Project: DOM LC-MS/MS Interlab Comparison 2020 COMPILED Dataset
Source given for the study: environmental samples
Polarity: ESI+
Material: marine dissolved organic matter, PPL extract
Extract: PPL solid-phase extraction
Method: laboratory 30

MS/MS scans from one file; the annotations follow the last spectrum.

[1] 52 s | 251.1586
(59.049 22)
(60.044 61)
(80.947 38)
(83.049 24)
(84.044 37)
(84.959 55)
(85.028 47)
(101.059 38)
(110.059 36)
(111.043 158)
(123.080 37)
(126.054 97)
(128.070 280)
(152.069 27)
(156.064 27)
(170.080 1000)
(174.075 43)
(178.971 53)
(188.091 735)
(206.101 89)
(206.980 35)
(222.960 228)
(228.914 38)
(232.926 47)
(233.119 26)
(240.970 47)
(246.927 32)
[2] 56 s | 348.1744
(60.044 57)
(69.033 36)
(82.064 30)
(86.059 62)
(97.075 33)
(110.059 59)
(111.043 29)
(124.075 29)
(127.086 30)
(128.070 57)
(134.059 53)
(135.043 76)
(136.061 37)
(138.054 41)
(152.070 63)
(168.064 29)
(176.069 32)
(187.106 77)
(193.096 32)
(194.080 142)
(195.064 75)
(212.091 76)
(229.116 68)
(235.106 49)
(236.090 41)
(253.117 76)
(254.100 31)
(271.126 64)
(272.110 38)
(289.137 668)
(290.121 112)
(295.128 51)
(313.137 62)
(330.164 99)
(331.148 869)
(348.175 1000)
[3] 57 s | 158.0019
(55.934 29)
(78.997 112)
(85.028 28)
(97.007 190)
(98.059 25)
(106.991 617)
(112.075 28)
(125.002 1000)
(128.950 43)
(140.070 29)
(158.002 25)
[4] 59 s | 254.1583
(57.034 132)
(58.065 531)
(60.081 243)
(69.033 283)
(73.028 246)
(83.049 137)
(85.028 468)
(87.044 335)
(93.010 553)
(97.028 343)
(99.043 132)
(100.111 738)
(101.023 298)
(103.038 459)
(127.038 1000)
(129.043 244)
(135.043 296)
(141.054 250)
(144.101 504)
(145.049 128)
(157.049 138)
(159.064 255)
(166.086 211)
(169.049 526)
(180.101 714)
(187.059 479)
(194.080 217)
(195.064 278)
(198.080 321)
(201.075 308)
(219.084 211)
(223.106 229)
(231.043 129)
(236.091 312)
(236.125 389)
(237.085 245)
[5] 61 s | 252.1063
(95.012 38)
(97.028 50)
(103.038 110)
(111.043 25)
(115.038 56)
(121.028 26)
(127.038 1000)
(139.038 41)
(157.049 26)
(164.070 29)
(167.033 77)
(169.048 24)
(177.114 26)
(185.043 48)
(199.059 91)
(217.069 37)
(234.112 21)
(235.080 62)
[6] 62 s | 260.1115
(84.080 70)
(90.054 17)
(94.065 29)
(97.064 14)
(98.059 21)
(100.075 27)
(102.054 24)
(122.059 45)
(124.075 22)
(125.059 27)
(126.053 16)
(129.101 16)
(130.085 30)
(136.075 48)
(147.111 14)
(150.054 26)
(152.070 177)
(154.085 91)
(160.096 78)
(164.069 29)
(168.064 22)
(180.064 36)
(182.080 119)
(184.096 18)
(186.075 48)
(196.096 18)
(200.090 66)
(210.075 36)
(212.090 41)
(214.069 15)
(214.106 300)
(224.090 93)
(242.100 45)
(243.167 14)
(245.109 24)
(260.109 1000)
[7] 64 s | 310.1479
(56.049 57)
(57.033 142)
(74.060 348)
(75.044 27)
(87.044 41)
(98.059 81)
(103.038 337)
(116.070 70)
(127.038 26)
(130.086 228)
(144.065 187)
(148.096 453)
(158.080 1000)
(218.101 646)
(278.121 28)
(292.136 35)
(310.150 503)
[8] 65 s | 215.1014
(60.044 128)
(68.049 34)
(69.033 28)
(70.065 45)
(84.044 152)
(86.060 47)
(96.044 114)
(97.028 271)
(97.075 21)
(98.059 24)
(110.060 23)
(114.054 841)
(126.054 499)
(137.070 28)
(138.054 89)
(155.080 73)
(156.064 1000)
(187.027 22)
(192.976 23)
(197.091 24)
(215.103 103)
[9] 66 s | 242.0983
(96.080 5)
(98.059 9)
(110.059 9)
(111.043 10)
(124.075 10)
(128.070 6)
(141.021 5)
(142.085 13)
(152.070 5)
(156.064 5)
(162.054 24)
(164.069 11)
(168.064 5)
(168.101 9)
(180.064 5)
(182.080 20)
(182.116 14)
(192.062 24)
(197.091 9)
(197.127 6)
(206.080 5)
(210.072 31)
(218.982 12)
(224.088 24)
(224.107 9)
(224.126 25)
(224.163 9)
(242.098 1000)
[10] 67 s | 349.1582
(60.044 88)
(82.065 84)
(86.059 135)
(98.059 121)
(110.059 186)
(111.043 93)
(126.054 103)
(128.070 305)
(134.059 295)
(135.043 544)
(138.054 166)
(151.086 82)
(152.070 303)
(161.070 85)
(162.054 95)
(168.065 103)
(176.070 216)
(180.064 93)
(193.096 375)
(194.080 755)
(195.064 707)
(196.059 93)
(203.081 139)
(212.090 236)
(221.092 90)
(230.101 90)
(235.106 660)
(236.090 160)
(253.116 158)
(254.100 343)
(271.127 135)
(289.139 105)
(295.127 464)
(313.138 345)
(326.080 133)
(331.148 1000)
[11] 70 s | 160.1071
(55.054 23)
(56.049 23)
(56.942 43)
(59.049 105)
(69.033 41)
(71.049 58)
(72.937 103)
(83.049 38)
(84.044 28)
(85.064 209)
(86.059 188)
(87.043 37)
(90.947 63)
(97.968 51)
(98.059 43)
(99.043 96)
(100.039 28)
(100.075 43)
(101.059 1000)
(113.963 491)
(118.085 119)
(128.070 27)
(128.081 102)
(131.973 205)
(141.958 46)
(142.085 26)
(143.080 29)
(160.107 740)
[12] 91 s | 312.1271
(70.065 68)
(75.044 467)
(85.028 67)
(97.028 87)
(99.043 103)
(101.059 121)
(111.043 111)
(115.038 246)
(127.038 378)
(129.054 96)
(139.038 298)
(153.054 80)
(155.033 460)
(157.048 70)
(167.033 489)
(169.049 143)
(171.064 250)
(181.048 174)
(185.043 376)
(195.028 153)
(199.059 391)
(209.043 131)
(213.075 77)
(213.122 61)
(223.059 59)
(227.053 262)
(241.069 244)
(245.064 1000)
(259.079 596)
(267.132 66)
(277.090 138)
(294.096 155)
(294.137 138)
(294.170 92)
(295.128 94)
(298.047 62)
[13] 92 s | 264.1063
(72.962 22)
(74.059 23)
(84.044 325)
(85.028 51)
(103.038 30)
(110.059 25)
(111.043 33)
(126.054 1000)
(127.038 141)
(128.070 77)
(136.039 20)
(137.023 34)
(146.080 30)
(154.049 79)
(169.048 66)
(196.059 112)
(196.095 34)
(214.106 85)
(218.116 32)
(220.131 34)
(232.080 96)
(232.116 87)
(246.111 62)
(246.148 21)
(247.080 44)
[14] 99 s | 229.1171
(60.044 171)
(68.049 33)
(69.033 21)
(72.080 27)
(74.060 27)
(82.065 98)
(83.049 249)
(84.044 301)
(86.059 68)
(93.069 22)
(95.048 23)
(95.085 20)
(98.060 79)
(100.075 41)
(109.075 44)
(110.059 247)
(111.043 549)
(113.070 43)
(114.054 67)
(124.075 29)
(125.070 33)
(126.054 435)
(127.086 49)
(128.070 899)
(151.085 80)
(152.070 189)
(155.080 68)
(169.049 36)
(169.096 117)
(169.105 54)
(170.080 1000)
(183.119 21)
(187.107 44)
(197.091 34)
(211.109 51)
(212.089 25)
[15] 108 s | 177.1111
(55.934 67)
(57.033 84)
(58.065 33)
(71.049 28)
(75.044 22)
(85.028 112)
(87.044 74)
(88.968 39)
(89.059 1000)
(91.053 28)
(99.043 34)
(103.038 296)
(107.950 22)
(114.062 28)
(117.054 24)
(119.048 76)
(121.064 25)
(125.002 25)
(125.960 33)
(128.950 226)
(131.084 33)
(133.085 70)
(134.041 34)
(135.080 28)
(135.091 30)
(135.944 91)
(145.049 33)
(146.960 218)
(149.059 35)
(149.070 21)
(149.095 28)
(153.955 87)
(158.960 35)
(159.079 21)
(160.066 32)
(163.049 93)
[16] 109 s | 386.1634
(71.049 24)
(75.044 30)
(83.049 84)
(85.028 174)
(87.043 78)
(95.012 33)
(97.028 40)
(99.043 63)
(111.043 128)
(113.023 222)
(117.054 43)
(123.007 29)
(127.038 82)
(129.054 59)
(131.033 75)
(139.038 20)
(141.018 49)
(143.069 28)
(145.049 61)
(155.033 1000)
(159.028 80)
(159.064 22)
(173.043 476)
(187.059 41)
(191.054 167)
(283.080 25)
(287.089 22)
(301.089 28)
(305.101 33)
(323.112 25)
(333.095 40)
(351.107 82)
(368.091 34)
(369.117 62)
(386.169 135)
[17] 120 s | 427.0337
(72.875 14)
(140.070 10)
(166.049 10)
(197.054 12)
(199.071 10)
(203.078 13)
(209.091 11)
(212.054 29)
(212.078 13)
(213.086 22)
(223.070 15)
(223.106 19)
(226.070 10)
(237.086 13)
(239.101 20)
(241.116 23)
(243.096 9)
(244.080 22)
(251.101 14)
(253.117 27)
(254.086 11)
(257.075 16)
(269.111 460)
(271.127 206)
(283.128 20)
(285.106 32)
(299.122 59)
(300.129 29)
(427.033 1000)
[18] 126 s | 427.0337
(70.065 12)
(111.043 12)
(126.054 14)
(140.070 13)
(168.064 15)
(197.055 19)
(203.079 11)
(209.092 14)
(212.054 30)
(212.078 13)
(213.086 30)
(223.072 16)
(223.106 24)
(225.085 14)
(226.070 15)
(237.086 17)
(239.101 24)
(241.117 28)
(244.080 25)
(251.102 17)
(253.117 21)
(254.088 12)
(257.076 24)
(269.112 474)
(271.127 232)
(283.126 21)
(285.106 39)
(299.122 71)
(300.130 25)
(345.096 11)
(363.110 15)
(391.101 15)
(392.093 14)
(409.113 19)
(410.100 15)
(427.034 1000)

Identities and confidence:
1 (251.1586): Likely formula C10H19NO5 ([M+NH4]+, ion C10H23N2O5+).
Assigned peaks: 206.101 = C8H16NO5+; 188.091 = C8H14NO4+; 174.075 = C7H12NO4+; 170.080 = C8H12NO3+; 128.070 = C6H10NO2+; 126.054 = C6H8NO2+; 111.043 = C6H7O2+; 85.028 = C4H5O2+; 60.044 = C2H6NO+
2 (348.1744): Tentative composition C14H26N3O7+.
Assigned peaks: 348.175 = precursor; 331.148 = C14H23N2O7+; 330.164 = C14H24N3O6+; 313.137 = C14H21N2O6+; 295.128 = C14H19N2O5+; 290.121 = C12H20NO7+; 289.137 = C12H21N2O6+; 253.117 = C12H17N2O4+; 236.090 = C12H14NO4+; 235.106 = C12H15N2O3+; 229.116 = C10H17N2O4+; 212.091 = C10H14NO4+; 187.106 = C8H15N2O3+; 152.070 = C8H10NO2+; 138.054 = C7H8NO2+; 136.061 = C4H10NO4+; 135.043 = C8H7O2+; 134.059 = C8H8NO+; 128.070 = C6H10NO2+; 110.059 = C6H8NO+; 86.059 = C4H8NO+; 69.033 = C4H5O+; 60.044 = C2H6NO+
3 (158.0019): No confident match or formula.
4 (254.1583): Composition C10H24NO6+; not identified further. This ion alone may not settle the call.
Assigned peaks: 166.086 = C9H12NO2+; 159.064 = C7H11O4+; 144.101 = C7H14NO2+; 141.054 = C7H9O3+; 135.043 = C8H7O2+; 127.038 = C6H7O3+; 103.038 = C4H7O3+; 101.023 = C4H5O3+; 100.111 = C6H14N+; 99.043 = C5H7O2+; 97.028 = C5H5O2+; 87.044 = C4H7O2+; 85.028 = C4H5O2+; 83.049 = C5H7O+; 73.028 = C3H5O2+; 69.033 = C4H5O+; 60.081 = C3H10N+; 58.065 = C3H8N+; 57.034 = C3H5O+
5 (252.1063): Likely formula C9H14O7 ([M+NH4]+, ion C9H18NO7+).
Assigned peaks: 235.080 = C9H15O7+; 199.059 = C9H11O5+; 185.043 = C8H9O5+; 167.033 = C8H7O4+; 139.038 = C7H7O3+; 127.038 = C6H7O3+; 115.038 = C5H7O3+; 103.038 = C4H7O3+; 97.028 = C5H5O2+
6 (260.1115): Unknown.
7 (310.1479): Unknown.
8 (215.1014): Composition C9H15N2O4+; not identified further.
Assigned peaks: 215.103 = precursor; 156.064 = C7H10NO3+; 155.080 = C7H11N2O2+; 138.054 = C7H8NO2+; 126.054 = C6H8NO2+; 114.054 = C5H8NO2+; 97.028 = C5H5O2+; 96.044 = C5H6NO+; 86.060 = C4H8NO+; 84.044 = C4H6NO+; 70.065 = C4H8N+; 60.044 = C2H6NO+
9 (242.0983): Likely formula C9H17NO5 ([M+Na]+, ion C9H17NNaO5+). Likely class: Organooxygen compounds. This ion alone may not settle the call.
Assigned peaks: 242.098 = precursor; 224.088 = C9H15NNaO4+; 210.072 = C8H13NNaO4+; 182.080 = C9H12NO3+; 168.101 = C9H14NO2+; 168.064 = C8H10NO3+; 164.069 = C9H10NO2+; 156.064 = C7H10NO3+; 152.070 = C8H10NO2+; 142.085 = C7H12NO2+; 128.070 = C6H10NO2+; 124.075 = C7H10NO+; 111.043 = C6H7O2+; 110.059 = C6H8NO+; 98.059 = C5H8NO+; 96.080 = C6H10N+
10 (349.1582): Likely formula C14H24N2O8 ([M+H]+, ion C14H25N2O8+).
Assigned peaks: 331.148 = C14H23N2O7+; 313.138 = C14H21N2O6+; 295.127 = C14H19N2O5+; 289.139 = C12H21N2O6+; 271.127 = C12H19N2O5+; 254.100 = C12H16NO5+; 253.116 = C12H17N2O4+; 236.090 = C12H14NO4+; 235.106 = C12H15N2O3+; 230.101 = C10H16NO5+; 212.090 = C10H14NO4+; 203.081 = C11H11N2O2+; 180.064 = C9H10NO3+; 176.070 = C10H10NO2+; 168.065 = C8H10NO3+; 162.054 = C9H8NO2+; 161.070 = C9H9N2O+; 152.070 = C8H10NO2+; 151.086 = C8H11N2O+; 138.054 = C7H8NO2+; 135.043 = C8H7O2+; 134.059 = C8H8NO+; 128.070 = C6H10NO2+; 126.054 = C6H8NO2+; 111.043 = C6H7O2+; 110.059 = C6H8NO+; 98.059 = C5H8NO+; 86.059 = C4H8NO+; 82.065 = C5H8N+; 60.044 = C2H6NO+
11 (160.1071): Likely formula C6H13N3O2 ([M+H]+, ion C6H14N3O2+). Likely class: Carboxylic acids and derivatives.
Assigned peaks: 160.107 = precursor; 128.081 = C5H10N3O+; 118.085 = C5H12NO2+; 101.059 = C5H9O2+; 100.075 = C5H10NO+; 99.043 = C5H7O2+; 98.059 = C5H8NO+; 86.059 = C4H8NO+; 85.064 = C5H9O+; 71.049 = C4H7O+; 69.033 = C4H5O+; 59.049 = C3H7O+
Structure candidates for C6H13N3O2 [M+H]+, most likely first: 0.32 Guanidinobutyric acid methyl ester, COC(=O)CCCNC(=N)N; 0.68 other
12 (312.1271): Likely formula C11H18O9 ([M+NH4]+, ion C11H22NO9+).
Assigned peaks: 277.090 = C11H17O8+; 259.079 = C11H15O7+; 245.064 = C10H13O7+; 241.069 = C11H13O6+; 227.053 = C10H11O6+; 223.059 = C11H11O5+; 213.075 = C10H13O5+; 209.043 = C10H9O5+; 199.059 = C9H11O5+; 195.028 = C9H7O5+; 185.043 = C8H9O5+; 181.048 = C9H9O4+; 171.064 = C8H11O4+; 169.049 = C8H9O4+; 167.033 = C8H7O4+; 157.048 = C7H9O4+; 155.033 = C7H7O4+; 153.054 = C8H9O3+; 139.038 = C7H7O3+; 129.054 = C6H9O3+; 127.038 = C6H7O3+; 115.038 = C5H7O3+; 111.043 = C6H7O2+; 101.059 = C5H9O2+; 99.043 = C5H7O2+; 97.028 = C5H5O2+; 85.028 = C4H5O2+; 75.044 = C3H7O2+
13 (264.1063): Composition C10H18NO7+; not identified further.
Assigned peaks: 247.080 = C10H15O7+; 232.080 = C9H14NO6+; 196.059 = C9H10NO4+; 169.048 = C8H9O4+; 154.049 = C7H8NO3+; 128.070 = C6H10NO2+; 127.038 = C6H7O3+; 126.054 = C6H8NO2+; 85.028 = C4H5O2+; 84.044 = C4H6NO+
14 (229.1171): No annotation.
15 (177.1111): Composition C8H17O4+; not identified further.
Assigned peaks: 133.085 = C6H13O3+; 103.038 = C4H7O3+; 89.059 = C4H9O2+; 87.044 = C4H7O2+; 85.028 = C4H5O2+; 57.033 = C3H5O+
16 (386.1634): Likely formula C14H24O11 ([M+NH4]+, ion C14H28NO11+). Likely class: Organooxygen compounds.
Assigned peaks: 191.054 = C7H11O6+; 187.059 = C8H11O5+; 173.043 = C7H9O5+; 159.028 = C6H7O5+; 155.033 = C7H7O4+; 145.049 = C6H9O4+; 141.018 = C6H5O4+; 131.033 = C5H7O4+; 129.054 = C6H9O3+; 127.038 = C6H7O3+; 117.054 = C5H9O3+; 113.023 = C5H5O3+; 111.043 = C6H7O2+; 99.043 = C5H7O2+; 87.043 = C4H7O2+; 85.028 = C4H5O2+; 83.049 = C5H7O+
17 (427.0337): Unassigned.
18 (427.0337): Not annotated.
